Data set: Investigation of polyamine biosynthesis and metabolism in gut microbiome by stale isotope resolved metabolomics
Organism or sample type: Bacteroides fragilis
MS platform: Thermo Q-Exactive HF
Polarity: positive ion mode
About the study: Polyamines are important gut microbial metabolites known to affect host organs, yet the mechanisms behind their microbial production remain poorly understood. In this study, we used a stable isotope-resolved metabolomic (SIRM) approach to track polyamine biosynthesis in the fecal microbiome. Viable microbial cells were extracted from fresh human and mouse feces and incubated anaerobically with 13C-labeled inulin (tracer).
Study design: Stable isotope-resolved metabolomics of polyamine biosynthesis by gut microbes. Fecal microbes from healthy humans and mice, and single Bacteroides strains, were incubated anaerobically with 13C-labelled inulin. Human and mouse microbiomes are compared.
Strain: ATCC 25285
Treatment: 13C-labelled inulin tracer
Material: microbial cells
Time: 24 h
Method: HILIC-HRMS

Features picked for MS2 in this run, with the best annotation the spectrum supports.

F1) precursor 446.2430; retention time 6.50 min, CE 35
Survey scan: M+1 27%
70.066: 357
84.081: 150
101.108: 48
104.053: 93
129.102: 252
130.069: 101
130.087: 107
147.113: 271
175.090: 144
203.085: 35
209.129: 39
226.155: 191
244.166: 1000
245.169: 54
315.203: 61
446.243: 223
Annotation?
Likely formula C19H35N5O5S ([M+H]+, ion C19H36N5O5S+). Likely class: Polypeptides. (p = 0.99).
Peak formulas, by exact mass: 446.243 precursor | 315.203 C14H27N4O4+ | 244.166 C11H22N3O3+ | 226.155 C11H20N3O2+ | 175.090 C7H15N2OS+ | 147.113 C6H15N2O2+ | 130.087 C6H12NO2+ | 130.069 C6H12NS+ | 129.102 C6H13N2O+ | 104.053 C4H10NS+ | 101.108 C5H13N2+ | 84.081 C5H10N+ | 70.066 C4H8N+
Chance of each structure for C19H35N5O5S [M+H]+: CSCCC(N)C(=O)NC(C)C(=O)N1CCCC1C(=O)NC(CCCCN)C(=O)O (in silico), p=0.23 | none of these, p=0.77

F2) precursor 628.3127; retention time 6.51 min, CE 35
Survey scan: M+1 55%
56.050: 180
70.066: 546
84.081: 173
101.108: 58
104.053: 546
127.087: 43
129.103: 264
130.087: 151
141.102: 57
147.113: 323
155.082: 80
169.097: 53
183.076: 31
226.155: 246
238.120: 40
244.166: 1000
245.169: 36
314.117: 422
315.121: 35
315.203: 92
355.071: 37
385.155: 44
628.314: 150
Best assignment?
Likely formula C27H45N7O8S ([M+H]+, ion C27H46N7O8S+). Likely class: Polypeptides. (p = 0.90).
Peak formulas, by exact mass: 628.314 precursor | 385.155 C16H25N4O5S+ | 244.166 C11H22N3O3+ | 238.120 C11H16N3O3+ | 226.155 C11H20N3O2+ | 169.097 C8H13N2O2+ | 155.082 C7H11N2O2+ | 147.113 C6H15N2O2+ | 141.102 C7H13N2O+ | 130.087 C6H12NO2+ | 129.103 C6H13N2O+ | 127.087 C6H11N2O+ | 104.053 C4H10NS+ | 101.108 C5H13N2+ | 84.081 C5H10N+ | 70.066 C4H8N+ | 56.050 C3H6N+
Chance of each structure for C27H45N7O8S [M+H]+: CSCCC(NC(=O)C(C)NC(=O)C1CCC(=O)N1)C(=O)NC(C)C(=O)N1CCCC1C(=O)NC(CCCCN)C(=O)O (in silico), p=0.14 | none of these, p=0.86

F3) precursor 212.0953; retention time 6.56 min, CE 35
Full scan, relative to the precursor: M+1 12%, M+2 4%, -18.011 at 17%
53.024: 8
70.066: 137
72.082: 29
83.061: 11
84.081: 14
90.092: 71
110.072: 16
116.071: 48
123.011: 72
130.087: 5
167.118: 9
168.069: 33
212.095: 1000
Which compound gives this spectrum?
Best ion formula, uncertain: C7H18NO4S+. (p = 0.83).
Peak formulas, by exact mass: 212.095 precursor | 168.069 C5H14NO3S+ (C2H4O lost) | 123.011 C3H7O3S+ (C4H11NO lost) | 116.071 C5H10NO2+ (C2H8O2S lost) | 90.092 C4H12NO+ | 84.081 C5H10N+ | 72.082 C4H10N+ | 70.066 C4H8N+

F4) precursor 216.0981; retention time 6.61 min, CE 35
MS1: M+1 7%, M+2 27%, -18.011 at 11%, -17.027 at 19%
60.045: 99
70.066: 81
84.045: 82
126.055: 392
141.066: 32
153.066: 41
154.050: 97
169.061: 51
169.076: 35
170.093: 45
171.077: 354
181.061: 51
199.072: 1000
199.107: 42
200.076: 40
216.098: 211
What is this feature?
Ion formula C8H14N3O4+; adduct and structure open. Likely class: Carboxylic acids and derivatives. (p = 1.00).
Peak formulas, by exact mass: 216.098 precursor | 199.072 C8H11N2O4+ (NH3 lost) | 181.061 C8H9N2O3+ (H2O + NH3 lost) | 171.077 C7H11N2O3+ (CH3NO lost) | 170.093 C7H12N3O2+ (CH2O2 lost) | 169.061 C7H9N2O3+ (CH5NO lost) | 154.050 C7H8NO3+ (CH6N2O lost) | 153.066 C7H9N2O2+ (CH5NO2 lost) | 126.055 C6H8NO2+ (C2H6N2O2 lost) | 84.045 C4H6NO+ | 70.066 C4H8N+ | 60.045 C2H6NO+

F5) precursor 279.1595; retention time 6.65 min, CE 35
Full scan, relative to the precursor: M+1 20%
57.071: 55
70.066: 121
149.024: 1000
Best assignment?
No confident match or formula.

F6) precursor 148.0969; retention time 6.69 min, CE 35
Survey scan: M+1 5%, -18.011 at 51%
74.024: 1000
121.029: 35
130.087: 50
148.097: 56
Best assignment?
Ion formula C6H14NO3+; adduct and structure open. Likely class: Carboxylic acids and derivatives. (p = 1.00).
Peak formulas, by exact mass: 148.097 precursor | 130.087 C6H12NO2+ (H2O lost) | 74.024 C2H4NO2+ (C4H10O lost)

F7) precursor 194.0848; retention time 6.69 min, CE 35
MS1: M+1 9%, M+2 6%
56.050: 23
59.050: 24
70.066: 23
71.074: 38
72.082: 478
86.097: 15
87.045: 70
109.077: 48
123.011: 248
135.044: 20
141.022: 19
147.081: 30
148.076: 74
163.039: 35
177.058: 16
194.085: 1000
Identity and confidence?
Ion formula C7H16NO3S+; adduct and structure open. Another ion of the same compound would help confirm this. (p = 0.98).
Peak formulas, by exact mass: 194.085 precursor | 123.011 C3H7O3S+ (C4H9N lost) | 87.045 C4H7O2+ | 72.082 C4H10N+ | 70.066 C4H8N+ | 59.050 C3H7O+ | 56.050 C3H6N+

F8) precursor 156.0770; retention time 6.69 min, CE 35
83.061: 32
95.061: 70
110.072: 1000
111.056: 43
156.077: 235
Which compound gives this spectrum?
Ion formula C6H10N3O2+; adduct and structure open. Likely class: Carboxylic acids and derivatives. May be an in-source fragment. (p = 1.00).
Peak formulas, by exact mass: 156.077 precursor | 111.056 C5H7N2O+ (CH3NO lost) | 110.072 C5H8N3+ (CH2O2 lost) | 95.061 C5H7N2+ (CH3NO2 lost)

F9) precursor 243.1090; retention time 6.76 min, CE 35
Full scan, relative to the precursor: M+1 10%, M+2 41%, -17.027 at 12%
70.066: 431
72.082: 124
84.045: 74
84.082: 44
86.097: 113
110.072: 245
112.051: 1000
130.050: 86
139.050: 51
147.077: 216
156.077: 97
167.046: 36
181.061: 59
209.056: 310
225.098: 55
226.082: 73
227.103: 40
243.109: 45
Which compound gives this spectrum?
Ion formula C9H15N4O4+; adduct and structure open. (p = 1.00).
Peak formulas, by exact mass: 243.109 precursor | 226.082 C9H12N3O4+ (NH3 lost) | 225.098 C9H13N4O3+ (H2O lost) | 181.061 C8H9N2O3+ (CH6N2O lost) | 156.077 C6H10N3O2+ (C3H5NO2 lost) | 147.077 C5H11N2O3+ (C4H4N2O lost) | 139.050 C6H7N2O2+ | 130.050 C5H8NO3+ | 112.051 C4H6N3O+ | 110.072 C5H8N3+ | 86.097 C5H12N+ | 84.082 C5H10N+ | 84.045 C4H6NO+ | 72.082 C4H10N+ | 70.066 C4H8N+

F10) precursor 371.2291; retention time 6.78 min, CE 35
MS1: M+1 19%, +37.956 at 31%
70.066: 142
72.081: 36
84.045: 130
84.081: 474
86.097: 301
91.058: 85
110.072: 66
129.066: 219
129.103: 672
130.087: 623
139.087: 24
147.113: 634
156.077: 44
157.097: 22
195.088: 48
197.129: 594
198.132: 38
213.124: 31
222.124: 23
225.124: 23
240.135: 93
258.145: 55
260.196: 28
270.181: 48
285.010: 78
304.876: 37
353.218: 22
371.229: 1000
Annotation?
Ion formula C17H31N4O5+; adduct and structure open. Likely class: Polypeptides. (p = 1.00).
Peak formulas, by exact mass: 371.229 precursor | 270.181 C13H24N3O3+ | 240.135 C11H18N3O3+ | 213.124 C10H17N2O3+ | 197.129 C10H17N2O2+ | 195.088 C8H11N4O2+ | 156.077 C6H10N3O2+ | 147.113 C6H15N2O2+ | 130.087 C6H12NO2+ | 129.103 C6H13N2O+ | 129.066 C5H9N2O2+ | 110.072 C5H8N3+ | 86.097 C5H12N+ | 84.081 C5H10N+ | 84.045 C4H6NO+ | 72.081 C4H10N+ | 70.066 C4H8N+
Chance of each structure: Pyroglutamylisoleucyllysine, CCC(C)C(NC(=O)C1CCC(=O)N1)C(=O)NC(CCCCN)C(=O)O as [M+H]+, p=0.22 | PyroGlu-Leu-Lys, CC(C)CC(NC(=O)C1CCC(=O)N1)C(=O)NC(CCCCN)C(=O)O as [M+H]+, p=0.07 | glutamylisoleucyllysine, CCC(C)C(NC(=O)C(N)CCC(=O)O)C(=O)NC(CCCCN)C(=O)O as [M+H-H2O]+, p=0.04 | glutamylleucyllysine, CC(C)CC(NC(=O)C(N)CCC(=O)O)C(=O)NC(CCCCN)C(=O)O as [M+H-H2O]+, p=0.04 | none of these, p=0.63

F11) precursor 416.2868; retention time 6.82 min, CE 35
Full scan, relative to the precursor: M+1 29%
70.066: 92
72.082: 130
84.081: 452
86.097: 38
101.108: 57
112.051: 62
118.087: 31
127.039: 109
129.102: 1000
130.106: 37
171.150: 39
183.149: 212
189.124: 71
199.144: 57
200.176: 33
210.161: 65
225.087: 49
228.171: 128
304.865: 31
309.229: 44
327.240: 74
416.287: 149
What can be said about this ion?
Likely formula C19H37N5O5 ([M+H]+, ion C19H38N5O5+). Likely class: Carboxylic acids and derivatives. (p = 0.97).
Peak formulas, by exact mass: 416.287 precursor | 327.240 C16H31N4O3+ (C3H7NO2 lost) | 309.229 C16H29N4O2+ | 228.171 C11H22N3O2+ | 225.087 C10H13N2O4+ | 210.161 C11H20N3O+ | 199.144 C10H19N2O2+ | 189.124 C8H17N2O3+ | 183.149 C10H19N2O+ | 129.102 C6H13N2O+ | 127.039 C6H7O3+ | 112.051 C4H6N3O+ | 101.108 C5H13N2+ | 84.081 C5H10N+ | 72.082 C4H10N+ | 70.066 C4H8N+
Chance of each structure for C19H37N5O5 [M+H]+: CC(NC(=O)C(NC(=O)C(NC(=O)C(N)CCCCN)C(C)C)C(C)C)C(=O)O (in silico), p=0.19 | none of these, p=0.81

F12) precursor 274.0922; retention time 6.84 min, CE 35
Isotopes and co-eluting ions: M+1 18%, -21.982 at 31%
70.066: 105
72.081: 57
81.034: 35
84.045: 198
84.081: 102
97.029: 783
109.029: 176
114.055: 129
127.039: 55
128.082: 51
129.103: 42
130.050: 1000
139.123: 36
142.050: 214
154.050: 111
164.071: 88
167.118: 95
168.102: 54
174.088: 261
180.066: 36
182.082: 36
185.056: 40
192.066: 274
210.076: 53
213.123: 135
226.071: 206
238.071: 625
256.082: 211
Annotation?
Ion formula C11H16NO7+; adduct and structure open. Likely class: Carboxylic acids and derivatives. (p = 0.99).
Peak formulas, by exact mass: 256.082 C11H14NO6+ (H2O lost) | 238.071 C11H12NO5+ (2 H2O lost) | 226.071 C10H12NO5+ (CH4O2 lost) | 210.076 C10H12NO4+ (CH2O2 + H2O lost) | 192.066 C10H10NO3+ (CH6O4 lost) | 168.102 C9H14NO2+ | 164.071 C9H10NO2+ | 154.050 C7H8NO3+ | 142.050 C6H8NO3+ | 130.050 C5H8NO3+ | 127.039 C6H7O3+ | 114.055 C5H8NO2+ | 109.029 C6H5O2+ | 97.029 C5H5O2+ | 84.081 C5H10N+ | 84.045 C4H6NO+ | 72.081 C4H10N+ | 70.066 C4H8N+
Chance of each structure for C11H17NO8 [M+H-H2O]+: N-Fructosyl pyroglutamate, O=C(O)C1CCC(=O)N1CC1(O)OC(CO)C(O)C1O, p=0.12 | O=C(O)C1CCC(=O)N1CC1(O)OCC(O)C(O)C1O, p=0.07 | O=C(CN1C(=O)CCC1C(=O)O)C(O)C(O)C(O)CO, p=0.04 | none of these, p=0.77

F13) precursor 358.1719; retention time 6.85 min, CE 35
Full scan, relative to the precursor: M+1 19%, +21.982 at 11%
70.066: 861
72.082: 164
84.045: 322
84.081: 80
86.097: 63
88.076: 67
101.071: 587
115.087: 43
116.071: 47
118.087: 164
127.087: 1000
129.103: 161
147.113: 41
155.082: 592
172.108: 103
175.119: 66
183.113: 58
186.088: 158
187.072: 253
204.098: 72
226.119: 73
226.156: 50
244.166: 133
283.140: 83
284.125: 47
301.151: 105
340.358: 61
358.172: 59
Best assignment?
Likely formula C14H23N5O6 ([M+H]+, ion C14H24N5O6+). (p = 1.00).
Peak formulas, by exact mass: 358.172 precursor | 301.151 C12H21N4O5+ (C2H3NO lost) | 284.125 C12H18N3O5+ (C2H6N2O lost) | 244.166 C11H22N3O3+ | 226.156 C11H20N3O2+ | 226.119 C10H16N3O3+ | 204.098 C7H14N3O4+ | 187.072 C7H11N2O4+ | 186.088 C7H12N3O3+ | 183.113 C9H15N2O2+ | 175.119 C6H15N4O2+ | 172.108 C7H14N3O2+ | 155.082 C7H11N2O2+ | 147.113 C6H15N2O2+ | 129.103 C6H13N2O+ | 127.087 C6H11N2O+ | 118.087 C5H12NO2+ | 116.071 C5H10NO2+ | 115.087 C5H11N2O+ | 101.071 C4H9N2O+ | 88.076 C4H10NO+ | 86.097 C5H12N+ | 84.081 C5H10N+ | 84.045 C4H6NO+ | 72.082 C4H10N+ | 70.066 C4H8N+
Chance of each structure for C14H23N5O6 [M+H]+: NCC(=O)N1CCCC1C(=O)NC(CCC(N)=O)C(=O)NCC(=O)O (in silico), p=0.18 | none of these, p=0.82

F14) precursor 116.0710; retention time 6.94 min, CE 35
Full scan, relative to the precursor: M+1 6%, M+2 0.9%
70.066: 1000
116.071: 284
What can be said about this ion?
Ion formula C5H10NO2+; adduct and structure open. Likely class: Carboxylic acids and derivatives. May be an in-source fragment. (p = 1.00).
Peak formulas, by exact mass: 116.071 precursor | 70.066 C4H8N+ (CH2O2 lost)

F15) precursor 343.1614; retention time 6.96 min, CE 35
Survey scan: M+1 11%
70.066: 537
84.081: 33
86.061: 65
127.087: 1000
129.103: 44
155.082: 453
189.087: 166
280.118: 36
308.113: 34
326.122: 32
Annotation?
Likely formula C14H22N4O6 ([M+H]+, ion C14H23N4O6+). Likely class: Carboxylic acids and derivatives. (p = 0.99).
Peak formulas, by exact mass: 189.087 C7H13N2O4+ | 155.082 C7H11N2O2+ | 129.103 C6H13N2O+ | 127.087 C6H11N2O+ | 86.061 C4H8NO+ | 70.066 C4H8N+
Chance of each structure for C14H22N4O6 [M+H]+: NCC(=O)N1CCCC1C(=O)N1CC(O)CC1C(=O)NCC(=O)O (in silico), p=0.20 | none of these, p=0.80

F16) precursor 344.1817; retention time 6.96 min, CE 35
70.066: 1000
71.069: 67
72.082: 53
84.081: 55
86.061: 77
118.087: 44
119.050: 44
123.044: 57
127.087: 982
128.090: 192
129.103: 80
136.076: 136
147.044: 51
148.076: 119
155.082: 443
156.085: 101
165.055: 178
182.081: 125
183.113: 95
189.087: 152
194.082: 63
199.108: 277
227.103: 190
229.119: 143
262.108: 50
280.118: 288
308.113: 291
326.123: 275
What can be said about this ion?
Likely formula C15H25N3O6 ([M+H]+, ion C15H26N3O6+). (p = 0.99).
Peak formulas, by exact mass: 280.118 C14H18NO5+ (CH8N2O lost) | 262.108 C14H16NO4+ (CH10N2O2 lost) | 229.119 C10H17N2O4+ | 227.103 C10H15N2O4+ | 199.108 C9H15N2O3+ | 194.082 C10H12NO3+ | 189.087 C7H13N2O4+ | 183.113 C9H15N2O2+ | 182.081 C9H12NO3+ | 165.055 C9H9O3+ | 155.082 C7H11N2O2+ | 148.076 C9H10NO+ | 147.044 C9H7O2+ | 136.076 C8H10NO+ | 129.103 C6H13N2O+ | 127.087 C6H11N2O+ | 123.044 C7H7O2+ | 119.050 C8H7O+ | 118.087 C5H12NO2+ | 86.061 C4H8NO+ | 84.081 C5H10N+ | 72.082 C4H10N+ | 70.066 C4H8N+

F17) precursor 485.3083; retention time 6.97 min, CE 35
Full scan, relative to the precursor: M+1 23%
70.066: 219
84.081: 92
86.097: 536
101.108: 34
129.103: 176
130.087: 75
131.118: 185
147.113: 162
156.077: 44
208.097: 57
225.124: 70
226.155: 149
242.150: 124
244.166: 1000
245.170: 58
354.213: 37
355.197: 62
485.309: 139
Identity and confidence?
Likely formula C22H40N6O6 ([M+H]+, ion C22H41N6O6+). Likely class: Polypeptides. (p = 0.97).
Peak formulas, by exact mass: 485.309 precursor | 244.166 C11H22N3O3+ | 242.150 C11H20N3O3+ | 226.155 C11H20N3O2+ | 225.124 C11H17N2O3+ | 208.097 C11H14NO3+ | 156.077 C6H10N3O2+ | 147.113 C6H15N2O2+ | 131.118 C6H15N2O+ | 130.087 C6H12NO2+ | 129.103 C6H13N2O+ | 86.097 C5H12N+ | 84.081 C5H10N+ | 70.066 C4H8N+
Chance of each structure for C22H40N6O6 [M+H]+: CCC(C)C(N)C(=O)NC(CCC(N)=O)C(=O)N1CCCC1C(=O)NC(CCCCN)C(=O)O (in silico), p=0.17 | CC(C)CC(N)C(=O)NC(CCC(N)=O)C(=O)N1CCCC1C(=O)NC(CCCCN)C(=O)O (in silico), p=0.03 | none of these, p=0.80

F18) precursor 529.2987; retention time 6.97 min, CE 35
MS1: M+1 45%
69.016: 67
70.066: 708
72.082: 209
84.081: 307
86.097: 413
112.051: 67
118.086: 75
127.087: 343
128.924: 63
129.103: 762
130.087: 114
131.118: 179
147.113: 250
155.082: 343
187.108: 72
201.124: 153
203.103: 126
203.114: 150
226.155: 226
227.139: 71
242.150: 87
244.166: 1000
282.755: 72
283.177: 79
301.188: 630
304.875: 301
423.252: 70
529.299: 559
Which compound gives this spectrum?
Likely formula C23H40N6O8 ([M+H]+, ion C23H41N6O8+). Likely class: Polypeptides. (p = 0.98).
Peak formulas, by exact mass: 529.299 precursor | 301.188 C13H25N4O4+ | 283.177 C13H23N4O3+ | 244.166 C11H22N3O3+ | 242.150 C11H20N3O3+ | 227.139 C11H19N2O3+ | 226.155 C11H20N3O2+ | 203.114 C7H15N4O3+ | 203.103 C8H15N2O4+ | 201.124 C9H17N2O3+ | 187.108 C8H15N2O3+ | 155.082 C7H11N2O2+ | 147.113 C6H15N2O2+ | 131.118 C6H15N2O+ | 130.087 C6H12NO2+ | 129.103 C6H13N2O+ | 127.087 C6H11N2O+ | 118.086 C5H12NO2+ | 112.051 C4H6N3O+ | 86.097 C5H12N+ | 84.081 C5H10N+ | 72.082 C4H10N+ | 70.066 C4H8N+

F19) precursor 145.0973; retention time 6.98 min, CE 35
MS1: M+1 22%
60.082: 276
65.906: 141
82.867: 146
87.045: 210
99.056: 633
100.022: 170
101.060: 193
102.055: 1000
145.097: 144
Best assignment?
Unassigned.

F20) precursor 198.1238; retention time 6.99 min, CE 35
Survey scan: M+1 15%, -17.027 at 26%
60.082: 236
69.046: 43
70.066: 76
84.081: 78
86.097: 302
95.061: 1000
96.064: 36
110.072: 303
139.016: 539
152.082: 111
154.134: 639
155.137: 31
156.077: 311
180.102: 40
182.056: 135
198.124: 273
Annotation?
Ion formula C9H16N3O2+; adduct and structure open. (p = 0.98).
Peak formulas, by exact mass: 198.124 precursor | 156.077 C6H10N3O2+ (C3H6 lost) | 154.134 C8H16N3+ (CO2 lost) | 152.082 C7H10N3O+ (C2H6O lost) | 110.072 C5H8N3+ (C4H8O2 lost) | 95.061 C5H7N2+ | 86.097 C5H12N+ | 84.081 C5H10N+ | 70.066 C4H8N+ | 69.046 C3H5N2+ | 60.082 C3H10N+
